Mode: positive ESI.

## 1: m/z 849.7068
791.6241 (10, C43H88N2O8P+), 762.5960 (100, C42H85NO8P+), 185.0758 (2), 184.0719 (18, C5H15NO4P+)
Assignment: Ion formula C47H98N2O8P+; adduct and structure open. It comes off at 7.2 min.

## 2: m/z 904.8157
904.8129 (100, C60H106NO4+ (precursor)), 887.7892 (6, C60H103O4+), 631.5559 (1), 630.5431 (1, C40H72NO4+), 607.5457 (5, C42H71O2+), 606.5446 (7, C38H72NO4+), 605.5314 (13, C42H69O2+), 604.5289 (15, C38H70NO4+), 603.5253 (10, C38H69NO4+•), 602.5151 (4, C38H68NO4+), 601.5138 (2, C39H69O4+), 600.5024 (1), 580.5360 (1), 579.5391 (1), 579.5083 (1, C40H67O2+), 578.5169 (1, C36H68NO4+), 577.5066 (1)
Assignment: Formula only (level 4): ion C60H106NO4+; adduct uncertain. It comes off at 10.5 min.

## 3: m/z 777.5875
759.5493 (8), 637.5458 (3), 636.5430 (48), 635.5384 (5), 509.2861 (8), 508.2835 (5), 393.2949 (44, C22H42NaO4+), 392.2929 (46, C24H40O4+•), 386.2773 (100, C23H39NaO3+•), 385.2733 (76), 308.3044 (4), 307.3007 (4), 294.3144 (3)
Assignment: Ion formula C44H82NaO9+; adduct and structure open. This ion alone may not settle the call. It comes off at 7.2 min.

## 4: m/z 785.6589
784.0909 (5), 760.5637 (3), 186.0770 (3), 185.0756 (10), 184.0730 (100, C5H15NO4P+), 124.9981 (3)
Assignment: [M+H]+ of SM 40:2;O2, C45H89N2O6P. It comes off at 6.8 min.

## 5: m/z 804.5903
801.9874 (9), 787.5377 (29), 778.5294 (3), 745.4644 (5), 731.4801 (3), 621.4775 (5), 222.1819 (5), 221.1800 (32), 220.1770 (69), 219.1738 (63, C15H23O+), 184.0722 (100, C5H15NO4P+), 124.9993 (3)
Assignment: Formula only (level 4): ion C47H83NO7P+; adduct uncertain. It comes off at 5.7 min.

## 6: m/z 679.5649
662.6402 (2), 662.4589 (4), 619.1755 (4), 581.5421 (12), 369.3510 (100, C27H45+), 311.2215 (16, C18H31O4+), 293.2111 (21, C18H29O3+), 292.2297 (2), 161.1302 (2), 59.0627 (3)
Assignment: Ion formula C45H75O4+; adduct and structure open. Likely class: Steroids and steroid derivatives. It comes off at 8.9 min.

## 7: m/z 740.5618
740.5563 (100, C42H79NO7P+ (precursor)), 738.2240 (1), 732.5538 (1), 681.5120 (1), 599.4990 (23, C39H67O4+), 184.0728 (13, C5H15NO4P+)
Assignment: [M+H]+ of PC O-34:4, C42H78NO7P (rule-based lipid annotation). Only the total of carbons and double bonds is known. It comes off at 6.1 min.

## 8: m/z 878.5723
878.5695 (100, C45H85NO13P+ (precursor)), 861.5451 (5, C45H82O13P+), 601.5176 (25, C39H69O4+), 184.0723 (10, C5H15NO4P+)
Assignment: Ion formula C45H85NO13P+; adduct and structure open. Likely class: Glycerophospholipids. It comes off at 5.6 min.

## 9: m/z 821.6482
821.6505 (100, C46H91N2NaO6P+ (precursor)), 819.0324 (1), 762.5779 (19, C43H82NNaO6P+), 638.5844 (10)
Assignment: Ion C46H91N2NaO6P+, likely [M+Na]+ of C46H91N2O6P; structure open. Likely class: Sphingolipids. It comes off at 7.6 min.

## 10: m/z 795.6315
795.6339 (100, C44H89N2NaO6P+ (precursor)), 793.0947 (1), 736.5609 (21, C41H80NNaO6P+), 612.5686 (10)
Assignment: Ion C44H89N2NaO6P+, likely [M+Na]+ of C44H89N2O6P; structure open. Likely class: Sphingolipids. It comes off at 7.5 min.

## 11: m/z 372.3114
372.3093 (40, C21H42NO4+ (precursor)), 355.2847 (66, C21H39O4+), 337.2734 (91, C21H37O3+), 281.2437 (3), 265.2555 (2), 263.2371 (100, C18H31O+), 245.2260 (59, C18H29+), 217.1965 (2), 189.1622 (3), 179.1773 (5), 175.1474 (7, C13H19+), 165.1627 (5, C12H21+), 163.1485 (6, C12H19+), 161.1317 (7, C12H17+), 151.1477 (3), 149.1305 (5), 147.1158 (5, C11H15+), 137.1319 (4), 135.1144 (5), 133.1012 (5, C10H13+), 123.1161 (6, C9H15+), 121.1007 (6, C9H13+), 119.0861 (3), 109.1010 (5, C8H13+), 95.0853 (8, C7H11+), 83.0851 (2), 81.0698 (8, C6H9+), 79.0550 (2), 67.0551 (4)
Assignment: Ion formula C21H42NO4+; adduct and structure open. Likely class: Fatty Acyls. It comes off at 2.3 min.

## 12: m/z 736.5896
719.5640 (62, C47H75O5+), 701.5707 (16, C47H75NO3+•), 618.1885 (2), 603.5376 (5), 569.4830 (3), 431.2770 (5, C26H39O5+), 370.3542 (4), 369.3517 (100, C27H45+), 351.2142 (29, C20H31O5+), 333.2037 (9, C20H29O4+), 315.1888 (4), 243.2162 (2), 233.2228 (3), 147.1135 (2), 74.0989 (3)
Assignment: Ion C47H78NO5+, likely [M+NH4]+ of C47H74O5; structure open. Likely class: Steroids and steroid derivatives. It comes off at 8.1 min.

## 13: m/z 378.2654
378.2654 (72, C22H36NO4+ (precursor)), 361.0855 (4), 343.2183 (7), 297.0084 (5), 279.0909 (15), 262.0471 (5), 256.9673 (4), 149.0359 (4), 149.0197 (5), 145.1240 (3), 100.1114 (100, C6H14N+), 83.0879 (8), 55.0548 (4, C4H7+)
Assignment: Ion C22H36NO4+, likely [M+H]+ of C22H35NO4; structure open. Likely class: Benzene and substituted derivatives. It comes off at 8.2 min.

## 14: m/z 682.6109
682.6106 (100, C45H80NO3+ (precursor)), 665.6087 (1), 665.5714 (1), 665.4928 (2), 665.4521 (9), 647.5646 (6), 622.3210 (1), 609.4053 (2), 609.3719 (1), 553.3317 (1), 521.4444 (1), 385.3457 (21, C27H45O+), 369.3513 (36, C27H45+), 367.3356 (38, C27H43+), 325.2933 (1), 297.2382 (2), 279.2380 (1), 259.2459 (1), 247.2454 (1), 241.1940 (1), 213.1684 (1), 205.1947 (1), 203.1780 (1), 201.1641 (2, C15H21+), 199.1468 (1), 187.1480 (1), 161.1326 (2, C12H17+), 159.1225 (1), 159.1112 (2), 147.1189 (1), 135.1150 (1)
Assignment: [M+NH4]+ of CE 18:2;O, C45H76O3. It comes off at 10.0 min.

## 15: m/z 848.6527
848.6510 (100, C50H91NO7P+ (precursor)), 845.9333 (1), 837.6212 (3), 836.6141 (18), 801.5425 (2), 790.6179 (3, C48H87O6P+•), 789.5366 (1), 777.5430 (2), 677.5450 (2, C38H78O7P+), 653.5511 (1), 184.0731 (11, C5H15NO4P+)
Assignment: [M+H]+ of PC O-42:6, C50H90NO7P (rule-based lipid annotation). Sum composition; the individual chains are not resolved. It comes off at 7.4 min.

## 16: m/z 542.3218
542.3202 (100, C26H50NNaO7P+ (precursor)), 540.5960 (1), 525.1833 (1), 483.2477 (40, C23H41NaO7P+), 359.2556 (2), 337.2730 (10), 184.0735 (1), 146.9809 (8, C2H5NaO4P+), 104.1064 (1), 86.0970 (1)
Assignment: Ion C26H50NNaO7P+, likely [M+Na]+ of C26H50NO7P; structure open. Likely class: Glycerophospholipids. It comes off at 1.2 min.

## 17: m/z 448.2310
448.2328 (19, C24H34NO7+ (precursor)), 431.2033 (73, C24H31O7+), 413.1935 (3), 297.1329 (100, C15H21O6+), 279.1222 (19, C15H19O5+), 151.0749 (3), 133.0641 (82, C9H9O+), 129.0532 (3)
Assignment: Ion C24H34NO7+, likely [M+NH4]+ of C24H30O7; structure open. It comes off at 0.6 min.

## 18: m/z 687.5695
687.5665 (100, C47H75O3+ (precursor)), 392.2903 (4), 391.2823 (3), 369.3512 (39, C27H45+), 319.2239 (11, C20H31O3+), 318.2086 (1), 317.2074 (1), 301.2120 (1), 280.1631 (1), 279.1608 (1), 161.1303 (1), 149.0222 (2, C8H5O3+), 147.1152 (1)
Assignment: Ion formula C47H75O3+; adduct and structure open. This ion alone may not settle the call. It comes off at 9.5 min.

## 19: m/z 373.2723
373.2723 (100, C24H37O3+ (precursor)), 356.2629 (2), 356.1140 (11), 355.2927 (3), 355.2628 (66, C24H35O2+), 337.2715 (2), 337.2507 (12, C24H33O+), 319.2478 (2), 319.2294 (3), 309.2563 (2), 271.9444 (8), 270.9696 (6), 263.2332 (3), 241.2001 (1), 227.1813 (2), 223.1483 (2), 213.1284 (2), 203.1476 (2), 199.1501 (3), 195.1362 (3, C12H19O2+), 193.1304 (3), 187.1394 (2), 171.1189 (2), 163.1082 (2), 161.1407 (5), 159.1140 (5), 159.1041 (2), 157.1008 (2), 149.1285 (3), 147.1213 (4), 143.0811 (2), 131.0830 (3), 119.0843 (1), 88.1199 (2), 81.0722 (2), 59.0604 (2)
Assignment: Ion formula C24H37O3+; adduct and structure open. Likely class: Steroids and steroid derivatives. It comes off at 5.3 min.

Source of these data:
Organism: Mus musculus
Study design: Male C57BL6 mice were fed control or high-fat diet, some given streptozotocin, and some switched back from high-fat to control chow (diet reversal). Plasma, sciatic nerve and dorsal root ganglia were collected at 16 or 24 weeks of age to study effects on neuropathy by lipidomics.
This injection: treatment: high-fat diet plus streptozotocin; time: 16 weeks of age; material: plasma; strain: C57BL/6
Project: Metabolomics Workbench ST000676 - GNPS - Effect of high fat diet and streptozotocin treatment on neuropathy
